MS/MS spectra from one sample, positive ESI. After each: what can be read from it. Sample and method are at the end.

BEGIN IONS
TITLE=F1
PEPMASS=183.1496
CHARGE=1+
72.081 100 C4H10N+
100.076 25 C5H10NO+ (C5H9N lost)
57.070 14 C4H9+
113.964 12
156.139 9 C9H18NO+ (HCN lost)
131.974 3
141.959 3
83.049 2
98.984 2
END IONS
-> Ion formula C10H19N2O+; adduct and structure open. Estimated probability 1.00. Retention 3.6 min.

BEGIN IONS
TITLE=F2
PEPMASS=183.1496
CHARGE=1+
72.081 100 C4H10N+
100.076 27 C5H10NO+ (C5H9N lost)
113.964 14
57.070 12 C4H9+
156.139 10 C9H18NO+ (HCN lost)
131.974 3
141.959 3
83.049 3
98.984 3
159.969 2
END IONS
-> Ion formula C10H19N2O+; adduct and structure open. Estimated probability 1.00. Retention 3.6 min.

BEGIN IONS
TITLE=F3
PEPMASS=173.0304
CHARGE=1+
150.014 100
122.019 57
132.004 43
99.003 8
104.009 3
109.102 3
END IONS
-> No confident match or formula. Retention 3.7 min.

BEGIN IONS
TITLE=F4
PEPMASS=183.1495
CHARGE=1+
72.081 100 C4H10N+
100.076 26 C5H10NO+ (C5H9N lost)
57.070 15 C4H9+
113.964 11
156.139 9 C9H18NO+ (HCN lost)
98.984 4
131.974 3
141.959 3
83.049 2
123.081 2
END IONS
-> Ion formula C10H19N2O+; adduct and structure open. Estimated probability 1.00. Retention 3.7 min.

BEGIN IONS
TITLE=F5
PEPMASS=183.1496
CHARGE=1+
72.081 100 C4H10N+
100.076 26 C5H10NO+ (C5H9N lost)
57.070 14 C4H9+
156.139 10 C9H18NO+ (HCN lost)
113.964 5
83.049 3
END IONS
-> Ion formula C10H19N2O+; adduct and structure open. Estimated probability 1.00. Retention 3.8 min.

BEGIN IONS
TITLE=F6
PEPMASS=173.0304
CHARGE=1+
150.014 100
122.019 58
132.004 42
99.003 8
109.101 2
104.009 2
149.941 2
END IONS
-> No confident match or formula. Retention 3.9 min.

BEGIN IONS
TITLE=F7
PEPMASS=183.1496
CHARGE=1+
72.081 100 C4H10N+
100.076 27 C5H10NO+ (C5H9N lost)
113.964 17
57.070 15 C4H9+
156.139 10 C9H18NO+ (HCN lost)
131.974 4
141.959 4
123.081 3
83.049 3
159.969 2
165.091 2
END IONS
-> Ion formula C10H19N2O+; adduct and structure open. Estimated probability 1.00. Retention 3.9 min.

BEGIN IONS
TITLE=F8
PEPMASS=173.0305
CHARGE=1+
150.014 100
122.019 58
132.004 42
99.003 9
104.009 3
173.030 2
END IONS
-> Not annotated. Retention 4.6 min.

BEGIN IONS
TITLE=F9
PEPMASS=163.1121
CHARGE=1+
105.034 100 C7H5O+ (C4H10 lost)
107.049 95 C7H7O+ (C4H8 lost)
135.081 61 C9H11O+ (C2H4 lost)
163.112 37 C11H15O+ precursor
139.982 6
95.049 3
145.065 2
END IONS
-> Ion formula C11H15O+; adduct and structure open. Estimated probability 1.00. Retention 5.7 min.

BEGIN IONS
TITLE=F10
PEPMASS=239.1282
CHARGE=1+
163.076 100 C10H11O2+ (C3H8O2 lost)
105.034 89 C7H5O+
59.050 66 C3H7O+
117.091 4 C6H13O2+
57.034 4
123.044 2
END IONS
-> Likely formula C13H18O4 ([M+H]+, ion C13H19O4+). Estimated probability 0.98. Retention 5.8 min.
Ranked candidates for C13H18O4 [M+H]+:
- 2-[2-(2-methoxyethoxy)ethoxy]-1-phenylethanone, COCCOCCOCC(=O)c1ccccc1: 14%
- 1-(2-hydroxypropoxy)propan-2-yl benzoate, CC(O)COCC(C)OC(=O)c1ccccc1: 9%
- not listed: 77%

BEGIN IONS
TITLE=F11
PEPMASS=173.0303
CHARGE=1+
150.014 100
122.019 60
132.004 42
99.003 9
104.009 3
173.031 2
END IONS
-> No confident match or formula. Retention 5.9 min.

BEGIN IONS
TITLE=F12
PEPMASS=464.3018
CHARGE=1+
335.237 100 C24H31O+
317.227 47 C24H29+
227.143 45 C16H19O+
209.132 34 C16H17+
353.249 30 C24H33O2+
428.281 23 C26H38NO4+ (2 H2O lost)
199.149 20 C15H19+
76.040 19 C2H6NO2+
235.148 19 C18H19+
446.288 19
253.158 17 C18H21O+
410.270 16 C26H36NO3+ (3 H2O lost)
157.102 15 C12H13+
243.139 13 C16H19O2+
END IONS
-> Likely formula C26H41NO6 ([M+H]+, ion C26H42NO6+). Class: Steroids and steroid derivatives. Estimated probability 0.95. Retention 5.9 min.
Ranked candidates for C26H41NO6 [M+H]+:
- 7-oxo-glycodeoxycholate, CC(CCC(=O)NCC(=O)O)C1CCC2C3C(=O)CC4CC(O)CCC4(C)C3CC(O)C12C: 50%
- not listed: 50%

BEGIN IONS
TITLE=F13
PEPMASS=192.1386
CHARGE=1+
119.049 100 C8H7O+ (C4H11N lost)
192.139 90 C12H18NO+ precursor
128.019 29
100.076 6 C5H10NO+ (C7H8 lost)
110.009 4
100.025 3
72.045 3
109.065 2
END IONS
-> Ion formula C12H18NO+; adduct and structure open. Class: Benzene and substituted derivatives. Estimated probability 1.00. Retention 6.0 min.

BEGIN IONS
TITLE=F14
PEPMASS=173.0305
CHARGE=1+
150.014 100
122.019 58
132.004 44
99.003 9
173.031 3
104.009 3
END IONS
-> No confident match or formula. Retention 6.0 min.

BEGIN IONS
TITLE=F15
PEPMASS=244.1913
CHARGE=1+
226.180 100 C13H24NO2+ (H2O lost)
180.175 28 C12H22N+ (CH2O2 + H2O lost)
208.170 14 C13H22NO+ (2 H2O lost)
163.148 13 C12H19+ (CH7NO3 lost)
81.070 8 C6H9+
121.101 6 C9H13+
83.086 6 C6H11+
95.086 6 C7H11+
181.159 6 C12H21O+ (CH5NO2 lost)
107.086 5 C8H11+
198.186 5 C12H24NO+ (CH2O2 lost)
173.133 5 C13H17+ (H9NO3 lost)
97.101 4 C7H13+
67.055 3
END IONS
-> Likely formula C13H25NO3 ([M+H]+, ion C13H26NO3+). Class: Fatty Acyls. Estimated probability 0.99. Retention 6.1 min.
Ranked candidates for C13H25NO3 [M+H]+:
- 13-amino-13-oxotridecanoic acid, NC(=O)CCCCCCCCCCCC(=O)O (in silico): 21%
- not listed: 79%

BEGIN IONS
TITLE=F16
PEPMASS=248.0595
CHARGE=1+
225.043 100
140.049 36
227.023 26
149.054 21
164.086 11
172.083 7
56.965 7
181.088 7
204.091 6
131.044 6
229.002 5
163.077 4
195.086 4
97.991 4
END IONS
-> Not annotated. Retention 6.3 min.

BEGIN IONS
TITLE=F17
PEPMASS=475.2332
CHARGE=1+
171.117 100 C13H15+
299.201 30 C20H27O2+
253.196 16 C19H25+
145.102 9 C11H13+
157.102 7 C12H13+
85.029 4 C4H5O2+
131.086 4 C10H11+
147.117 4
183.117 4
129.070 2
END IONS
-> Likely formula C26H34O8 ([M+H]+, ion C26H35O8+). Estimated probability 0.90. Retention 6.3 min.

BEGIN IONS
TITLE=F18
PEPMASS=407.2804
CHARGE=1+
353.248 100 C24H33O2+ (3 H2O lost)
243.138 47
307.242 45 C23H31+
335.238 38 C24H31O+ (H8O4 lost)
371.258 25 C24H35O3+ (2 H2O lost)
245.154 12 C16H21O2+
197.132 12 C15H17+
199.149 11 C15H19+
145.101 10 C11H13+
389.269 10 C24H37O4+ (H2O lost)
119.086 9 C9H11+
213.164 9 C16H21+
317.227 9 C24H29+ (H10O5 lost)
95.086 9 C7H11+
END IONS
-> C24H38O5, seen as [M+H]+. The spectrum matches 3-alpha-7-beta-12-keto, CC(CCC(=O)O)C1CCC2C3C(O)CC4CC(O)CCC4(C)C3CC(=O)C12C (MSI level 2). Class: Steroids and steroid derivatives. Retention 6.5 min.

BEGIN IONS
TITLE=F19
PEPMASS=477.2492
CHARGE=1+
255.211 100 C19H27+
301.217 95 C20H29O2+
147.117 22 C11H15+
193.123 18 C12H17O2+
173.133 15 C13H17+
133.102 15 C10H13+
109.102 14 C8H13+
283.206 12 C20H27O+
199.148 10 C15H19+
159.117 9 C12H15+
85.028 9 C4H5O2+
121.101 6 C9H13+
123.117 6 C9H15+
161.133 5 C12H17+
END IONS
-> Ion formula C26H37O8+; adduct and structure open. Estimated probability 0.96. Retention 6.7 min.

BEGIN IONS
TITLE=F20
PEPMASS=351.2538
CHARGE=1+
315.232 100 C21H31O2+ (2 H2O lost)
297.222 72 C21H29O+ (3 H2O lost)
273.222 52 C19H29O+ (C2H6O3 lost)
255.211 47 C19H27+ (C2H8O4 lost)
95.086 38 C7H11+
333.243 32 C21H33O3+ (H2O lost)
121.101 30 C9H13+
135.117 28 C10H15+
109.101 28 C8H13+
107.086 28 C8H11+
147.117 26 C11H15+
149.133 20 C11H17+
133.102 19 C10H13+
81.070 19 C6H9+
END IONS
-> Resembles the [M+H-H2O]+ spectrum of aphidicolin (CC1(CO)C(O)CCC2(C)C1CCC1CC3CC12CCC3(O)CO, m/z 321.2424); the precursor differs by +CH2O. That gives C21H35O4+. The formula is firmer than the structure. Retention 6.7 min.

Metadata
Organism: Mus musculus
MS platform: Q Exactive
Preparation in this study: Microflow LC on a Q Exactive.
Study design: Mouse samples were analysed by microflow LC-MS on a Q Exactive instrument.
Method: microflow LC, Q Exactive
Study: 07192021 samples QE data
Tags: mouse
